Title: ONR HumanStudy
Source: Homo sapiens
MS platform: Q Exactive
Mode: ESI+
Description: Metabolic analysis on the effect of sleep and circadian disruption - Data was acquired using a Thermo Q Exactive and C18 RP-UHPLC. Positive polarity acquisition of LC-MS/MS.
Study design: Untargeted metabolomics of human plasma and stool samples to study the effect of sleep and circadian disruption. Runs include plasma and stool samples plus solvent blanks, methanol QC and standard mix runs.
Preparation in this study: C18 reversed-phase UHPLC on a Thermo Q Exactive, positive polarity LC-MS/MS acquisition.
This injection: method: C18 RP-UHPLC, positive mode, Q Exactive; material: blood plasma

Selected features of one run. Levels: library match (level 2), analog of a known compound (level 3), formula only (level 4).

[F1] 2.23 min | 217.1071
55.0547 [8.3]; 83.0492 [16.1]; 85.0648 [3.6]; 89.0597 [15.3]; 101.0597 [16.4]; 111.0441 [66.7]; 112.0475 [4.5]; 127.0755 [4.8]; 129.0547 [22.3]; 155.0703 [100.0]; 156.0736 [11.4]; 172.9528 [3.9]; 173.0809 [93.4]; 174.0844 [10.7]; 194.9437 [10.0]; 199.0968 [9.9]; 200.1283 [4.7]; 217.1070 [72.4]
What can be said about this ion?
The ion is C10H17O5+. (p = 0.99).
Peak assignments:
- 55.0547 C4H7+
- 83.0492 C5H7O+
- 89.0597 C4H9O2+
- 101.0597 C5H9O2+
- 111.0441 C6H7O2+
- 127.0755 C7H11O2+
- 129.0547 C6H9O3+
- 155.0703 C8H11O3+
- 173.0809 C8H13O4+
- 199.0968 C10H15O4+
- 217.1070 C10H17O5+ precursor

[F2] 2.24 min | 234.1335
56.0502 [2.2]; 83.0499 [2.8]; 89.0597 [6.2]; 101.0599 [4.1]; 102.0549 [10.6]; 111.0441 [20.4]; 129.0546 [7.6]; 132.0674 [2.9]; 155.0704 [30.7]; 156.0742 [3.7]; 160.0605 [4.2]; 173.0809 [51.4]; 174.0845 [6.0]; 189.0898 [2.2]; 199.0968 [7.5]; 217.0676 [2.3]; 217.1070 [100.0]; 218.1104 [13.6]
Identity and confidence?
The ion is C10H20NO5+. (p = 1.00).
Peak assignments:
- 89.0597 C4H9O2+
- 101.0599 C5H9O2+
- 111.0441 C6H7O2+
- 129.0546 C6H9O3+
- 155.0704 C8H11O3+
- 160.0605 C6H10NO4+
- 173.0809 C8H13O4+
- 199.0968 C10H15O4+
- 217.1070 C10H17O5+

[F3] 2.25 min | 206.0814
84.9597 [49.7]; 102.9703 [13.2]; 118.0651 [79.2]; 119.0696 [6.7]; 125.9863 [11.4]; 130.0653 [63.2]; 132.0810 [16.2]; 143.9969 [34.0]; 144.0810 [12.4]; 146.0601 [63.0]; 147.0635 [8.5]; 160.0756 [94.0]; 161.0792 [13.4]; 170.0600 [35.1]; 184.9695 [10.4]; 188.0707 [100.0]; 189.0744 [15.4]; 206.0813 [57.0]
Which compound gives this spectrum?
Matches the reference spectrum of Indolelactic acid. Formula C11H11NO3, ion [M+H]+, structure c1ccc2[nH]cc(CC(O)C(=O)O)c2c1.
Peak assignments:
- 118.0651 C8H8N+ (*c1c[nH]c2ccccc12)
- 130.0653 C9H8N+ indolylmethyl (quinolinium)
- 132.0810 C9H10N+ (*Cc1c[nH]c2ccccc12)
- 144.0810 C10H10N+
- 146.0601 C9H8NO+
- 160.0756 C10H10NO+
- 170.0600 C11H8NO+
- 188.0707 C11H10NO2+
- 206.0813 C11H12NO3+ precursor

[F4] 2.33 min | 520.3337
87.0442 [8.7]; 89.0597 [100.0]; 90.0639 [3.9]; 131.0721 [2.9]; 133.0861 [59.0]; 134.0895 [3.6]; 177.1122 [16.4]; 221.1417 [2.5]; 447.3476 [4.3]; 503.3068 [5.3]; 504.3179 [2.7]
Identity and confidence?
Level 2: undecaethylene glycol | C22H46O12 | [M+NH4]+ | O(CCOCCOCCO)CCOCCOCCOCCOCCOCCOCCOCCO. (Organooxygen compounds).
Peak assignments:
- 87.0442 C4H7O2+
- 89.0597 C4H9O2+ (*CCOCCO)
- 133.0861 C6H13O3+ (*CCOCCOCCO)
- 177.1122 C8H17O4+ (*CCOCCOCCOCCO)
- 503.3068 C22H47O12+

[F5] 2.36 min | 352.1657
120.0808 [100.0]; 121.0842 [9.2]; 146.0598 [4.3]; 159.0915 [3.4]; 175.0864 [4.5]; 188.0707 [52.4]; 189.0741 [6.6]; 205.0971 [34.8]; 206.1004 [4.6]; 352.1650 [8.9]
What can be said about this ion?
C20H21N3O3, seen as [M+H]+. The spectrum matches H-phe-trp-oh, NC(Cc1ccccc1)C(=O)NC(Cc1c[nH]c2ccccc12)C(=O)O (MSI level 2).
Peak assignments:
- 120.0808 C8H10N+ phenylalanine immonium
- 146.0598 C9H8NO+
- 159.0915 C10H11N2+ tryptophan immonium
- 175.0864 C10H11N2O+
- 188.0707 C11H10NO2+ (*C(Cc1c[nH]c2ccccc12)C(=O)O)
- 205.0971 C11H13N2O2+ (*NC(Cc1c[nH]c2ccccc12)C(=O)O)
- 352.1650 C20H22N3O3+ precursor

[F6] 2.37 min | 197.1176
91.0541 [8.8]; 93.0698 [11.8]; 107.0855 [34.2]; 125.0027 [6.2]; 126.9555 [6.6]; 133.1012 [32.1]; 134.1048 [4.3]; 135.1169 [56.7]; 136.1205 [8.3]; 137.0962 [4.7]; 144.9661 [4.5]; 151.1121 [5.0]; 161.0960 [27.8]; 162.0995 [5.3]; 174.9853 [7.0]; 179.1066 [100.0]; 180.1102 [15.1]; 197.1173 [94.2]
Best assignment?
C11H16O3, seen as [M+H]+. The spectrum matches Loliolide, CC1(C)CC(O)CC2(C)OC(=O)C=C12 (MSI level 2).
Peak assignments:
- 91.0541 C7H7+
- 93.0698 C7H9+
- 107.0855 C8H11+
- 133.1012 C10H13+
- 135.1169 C10H15+
- 137.0962 C9H13O+
- 151.1121 C10H15O+
- 161.0960 C11H13O+
- 179.1066 C11H15O2+
- 197.1173 C11H17O3+ precursor

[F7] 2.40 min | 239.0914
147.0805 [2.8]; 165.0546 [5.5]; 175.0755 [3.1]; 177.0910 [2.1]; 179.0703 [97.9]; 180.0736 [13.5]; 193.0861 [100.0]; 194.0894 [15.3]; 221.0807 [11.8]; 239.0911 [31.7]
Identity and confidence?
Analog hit: 3-hydroxy-4,6-nonadienoic acid | CCC=CC=CC(O)CC(=O)O | [M+H-H2O]+ | delta +86.0004 | +C3H2O3. Ion formula C12H15O5+. Treat the relationship as a lead only.
Peak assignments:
- 165.0546 C9H9O3+
- 179.0703 C10H11O3+
- 193.0861 C11H13O3+
- 221.0807 C12H13O4+
- 239.0911 C12H15O5+ precursor

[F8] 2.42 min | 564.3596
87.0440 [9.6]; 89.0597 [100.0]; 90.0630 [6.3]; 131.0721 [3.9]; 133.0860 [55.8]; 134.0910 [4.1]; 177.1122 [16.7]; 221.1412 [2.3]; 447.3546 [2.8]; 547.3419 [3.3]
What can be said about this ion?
Level 2: dodecaethylene glycol | C24H50O13 | [M+NH4]+ | OCCOCCOCCOCCOCCOCCOCCOCCOCCOCCOCCOCCO.
Peak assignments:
- 87.0440 C4H7O2+
- 89.0597 C4H9O2+ (*CCOCCO)
- 133.0860 C6H13O3+ (*CCOCCOCCO)
- 177.1122 C8H17O4+ (*CCOCCOCCOCCO)

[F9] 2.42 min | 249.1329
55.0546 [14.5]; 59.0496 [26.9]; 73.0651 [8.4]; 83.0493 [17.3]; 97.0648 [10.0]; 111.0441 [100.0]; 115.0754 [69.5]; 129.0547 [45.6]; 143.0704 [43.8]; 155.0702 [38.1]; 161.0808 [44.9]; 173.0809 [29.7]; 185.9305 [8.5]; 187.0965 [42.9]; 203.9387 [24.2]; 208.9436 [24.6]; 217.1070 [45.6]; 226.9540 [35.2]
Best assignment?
Likely formula C11H20O6 ([M+H]+, ion C11H21O6+). (p = 0.95).
Peak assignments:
- 55.0546 C4H7+
- 59.0496 C3H7O+
- 73.0651 C4H9O+
- 83.0493 C5H7O+
- 97.0648 C6H9O+
- 111.0441 C6H7O2+
- 115.0754 C6H11O2+
- 129.0547 C6H9O3+
- 143.0704 C7H11O3+
- 155.0702 C8H11O3+
- 161.0808 C7H13O4+
- 173.0809 C8H13O4+
- 187.0965 C9H15O4+
- 217.1070 C10H17O5+
Possible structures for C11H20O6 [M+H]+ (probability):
- 6-O-[2-(2-hydroxyethoxy)ethyl] 1-O-methyl hexanedioate, COC(=O)CCCCC(=O)OCCOCCO (in silico) (7%)
- O=C(O)CCCCCC(=O)OCCOCCO (in silico) (4%)
- COCCOC(=O)CCCCC(=O)OCCO (in silico) (3%)
- other (86%)

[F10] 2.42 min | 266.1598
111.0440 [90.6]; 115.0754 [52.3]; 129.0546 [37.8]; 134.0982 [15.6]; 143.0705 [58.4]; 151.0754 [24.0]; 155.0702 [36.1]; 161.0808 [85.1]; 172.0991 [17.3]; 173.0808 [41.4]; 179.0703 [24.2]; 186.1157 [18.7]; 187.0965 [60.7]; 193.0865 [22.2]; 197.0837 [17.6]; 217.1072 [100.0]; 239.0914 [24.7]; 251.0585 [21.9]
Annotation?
Likely formula C11H20O6 ([M+NH4]+, ion C11H24NO6+). (p = 0.96).
Peak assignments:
- 111.0440 C6H7O2+
- 115.0754 C6H11O2+
- 129.0546 C6H9O3+
- 143.0705 C7H11O3+
- 151.0754 C9H11O2+
- 155.0702 C8H11O3+
- 161.0808 C7H13O4+
- 173.0808 C8H13O4+
- 187.0965 C9H15O4+
- 217.1072 C10H17O5+
Possible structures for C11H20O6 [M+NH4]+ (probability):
- O=C(O)CCCCCC(=O)OCCOCCO (in silico) (9%)
- 6-O-[2-(2-hydroxyethoxy)ethyl] 1-O-methyl hexanedioate, COC(=O)CCCCC(=O)OCCOCCO (in silico) (4%)
- COCCOC(=O)CCCCC(=O)OCCO (in silico) (3%)
- other (84%)

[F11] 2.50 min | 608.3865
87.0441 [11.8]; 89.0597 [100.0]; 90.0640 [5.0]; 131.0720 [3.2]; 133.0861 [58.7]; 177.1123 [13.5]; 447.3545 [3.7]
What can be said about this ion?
Tentative: HO-PEG13-OH (C26H54O14, [M+NH4]+), OCCOCCOCCOCCOCCOCCOCCOCCOCCOCCOCCOCCOCCO, or a close isomer.
Peak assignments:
- 87.0441 C4H7O2+
- 89.0597 C4H9O2+
- 133.0861 C6H13O3+
- 177.1123 C8H17O4+

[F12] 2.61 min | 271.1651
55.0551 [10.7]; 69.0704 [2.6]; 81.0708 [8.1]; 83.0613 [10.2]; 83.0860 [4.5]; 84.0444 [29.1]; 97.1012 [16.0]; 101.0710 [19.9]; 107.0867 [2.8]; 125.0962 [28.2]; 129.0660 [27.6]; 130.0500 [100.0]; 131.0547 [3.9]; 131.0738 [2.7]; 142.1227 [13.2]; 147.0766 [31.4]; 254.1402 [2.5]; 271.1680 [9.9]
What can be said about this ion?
Likely formula C13H22N2O4 ([M+H]+, ion C13H23N2O4+). Class: Carboxylic acids and derivatives. (p = 0.91).
Peak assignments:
- 55.0551 C4H7+
- 81.0708 C6H9+
- 83.0613 C4H7N2+
- 83.0860 C6H11+
- 84.0444 C4H6NO+
- 97.1012 C7H13+
- 101.0710 C4H9N2O+
- 125.0962 C8H13O+
- 129.0660 C5H9N2O2+
- 130.0500 C5H8NO3+
- 142.1227 C8H16NO+
- 147.0766 C5H11N2O3+
- 271.1680 C13H23N2O4+ precursor

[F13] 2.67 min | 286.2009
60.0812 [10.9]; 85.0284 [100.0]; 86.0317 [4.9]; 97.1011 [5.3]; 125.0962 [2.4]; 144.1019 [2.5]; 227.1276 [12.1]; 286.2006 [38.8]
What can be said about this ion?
The ion is C15H28NO4+. Class: Fatty Acyls. (p = 1.00).
Peak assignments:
- 60.0812 C3H10N+
- 85.0284 C4H5O2+
- 97.1011 C7H13+
- 227.1276 C12H19O4+
- 286.2006 C15H28NO4+ precursor

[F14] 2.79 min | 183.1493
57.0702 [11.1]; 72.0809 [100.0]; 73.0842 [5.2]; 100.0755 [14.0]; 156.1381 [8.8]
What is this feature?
Likely formula C10H18N2O ([M+H]+, ion C10H19N2O+). (p = 0.97).
Peak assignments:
- 57.0702 C4H9+
- 72.0809 C4H10N+
- 100.0755 C5H10NO+
- 156.1381 C9H18NO+

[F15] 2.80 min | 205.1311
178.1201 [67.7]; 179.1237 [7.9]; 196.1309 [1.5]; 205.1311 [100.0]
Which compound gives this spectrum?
The ion is C10H18N2NaO+. (p = 0.94).
Peak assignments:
- 178.1201 C9H17NNaO+
- 205.1311 C10H18N2NaO+ precursor

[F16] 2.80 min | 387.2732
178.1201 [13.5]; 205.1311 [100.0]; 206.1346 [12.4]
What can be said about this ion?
The ion is C20H36N4NaO2+. (p = 0.98).
Peak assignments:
- 178.1201 C9H17NNaO+
- 205.1311 C10H18N2NaO+

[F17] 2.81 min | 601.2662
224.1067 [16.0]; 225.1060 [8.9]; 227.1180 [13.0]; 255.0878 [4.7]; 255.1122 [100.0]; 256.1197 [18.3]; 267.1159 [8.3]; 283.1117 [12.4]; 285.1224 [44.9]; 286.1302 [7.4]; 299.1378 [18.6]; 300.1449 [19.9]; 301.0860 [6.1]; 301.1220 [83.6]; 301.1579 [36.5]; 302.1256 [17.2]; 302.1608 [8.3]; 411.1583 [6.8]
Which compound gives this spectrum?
Likely formula C33H36N4O7 ([M+H]+, ion C33H37N4O7+). Class: Tetrapyrroles and derivatives. (p = 0.97).
Peak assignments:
- 224.1067 C15H14NO+
- 227.1180 C14H15N2O+
- 255.1122 C15H15N2O2+
- 256.1197 C15H16N2O2+•
- 267.1159 C21H15+
- 283.1117 C21H15O+
- 285.1224 C16H17N2O3+
- 286.1302 C13H20NO6+
- 299.1378 C17H19N2O3+
- 300.1449 C14H22NO6+
- 301.0860 C20H13O3+
- 301.1220 C21H17O2+
- 301.1579 C22H21O+
- 411.1583 C27H23O4+

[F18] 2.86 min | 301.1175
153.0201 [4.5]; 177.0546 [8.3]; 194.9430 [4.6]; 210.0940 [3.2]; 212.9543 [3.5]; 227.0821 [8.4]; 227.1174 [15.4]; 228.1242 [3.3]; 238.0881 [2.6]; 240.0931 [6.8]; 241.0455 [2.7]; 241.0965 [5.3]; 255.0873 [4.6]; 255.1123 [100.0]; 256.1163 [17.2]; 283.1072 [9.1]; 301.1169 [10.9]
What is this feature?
The ion is C16H17N2O4+. (p = 0.96).
Peak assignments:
- 177.0546 C10H9O3+
- 227.0821 C13H11N2O2+
- 227.1174 C14H15N2O+
- 241.0965 C14H13N2O2+
- 255.1123 C15H15N2O2+
- 283.1072 C16H15N2O3+
- 301.1169 C16H17N2O4+ precursor

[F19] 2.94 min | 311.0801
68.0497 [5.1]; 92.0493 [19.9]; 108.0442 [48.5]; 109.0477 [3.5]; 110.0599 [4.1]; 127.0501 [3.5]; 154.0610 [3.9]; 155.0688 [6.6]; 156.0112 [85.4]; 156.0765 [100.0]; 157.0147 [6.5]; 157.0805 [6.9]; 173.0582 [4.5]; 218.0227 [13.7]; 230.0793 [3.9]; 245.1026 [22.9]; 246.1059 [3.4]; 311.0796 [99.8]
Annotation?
Putatively Sulfadimethoxine (C12H14N4O4S, [M+H]+): COc1cc(NS(=O)(=O)c2ccc(N)cc2)nc(OC)n1 The isomer Sulfadoxine (COc1ncnc(NS(=O)(=O)c2ccc(N)cc2)c1OC) fits about as well. Belongs to Benzenoids / Benzene and substituted derivatives.
Peak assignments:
- 92.0493 C6H6N+
- 108.0442 C6H6NO+
- 110.0599 C6H8NO+
- 127.0501 C5H7N2O2+
- 154.0610 C6H8N3O2+
- 156.0112 C6H6NO2S+
- 156.0765 C6H10N3O2+
- 218.0227 C6H8N3O4S+
- 245.1026 C12H13N4O2+
- 311.0796 C12H15N4O4S+ precursor

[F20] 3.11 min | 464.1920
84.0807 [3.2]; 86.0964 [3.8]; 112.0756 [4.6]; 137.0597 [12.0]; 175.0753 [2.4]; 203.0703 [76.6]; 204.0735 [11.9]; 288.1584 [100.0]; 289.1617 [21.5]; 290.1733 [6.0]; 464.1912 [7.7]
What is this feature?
Likely formula C23H29NO9 ([M+H]+, ion C23H30NO9+). Class: Organooxygen compounds. (p = 0.98).
Peak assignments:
- 112.0756 C6H10NO+
- 137.0597 C8H9O2+
- 203.0703 C12H11O3+
- 288.1584 C17H22NO3+
- 290.1733 C17H24NO3+
- 464.1912 C23H30NO9+ precursor
Possible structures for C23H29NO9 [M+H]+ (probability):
- COc1cc(C=CC=CC(=O)N2CCCCC2)ccc1OC1OC(C(=O)O)C(O)C(O)C1O (in silico) (21%)
- COc1ccc(C=CC=CC(=O)N2CCCCC2)cc1OC1OC(C(=O)O)C(O)C(O)C1O (in silico) (3%)
- other (76%)
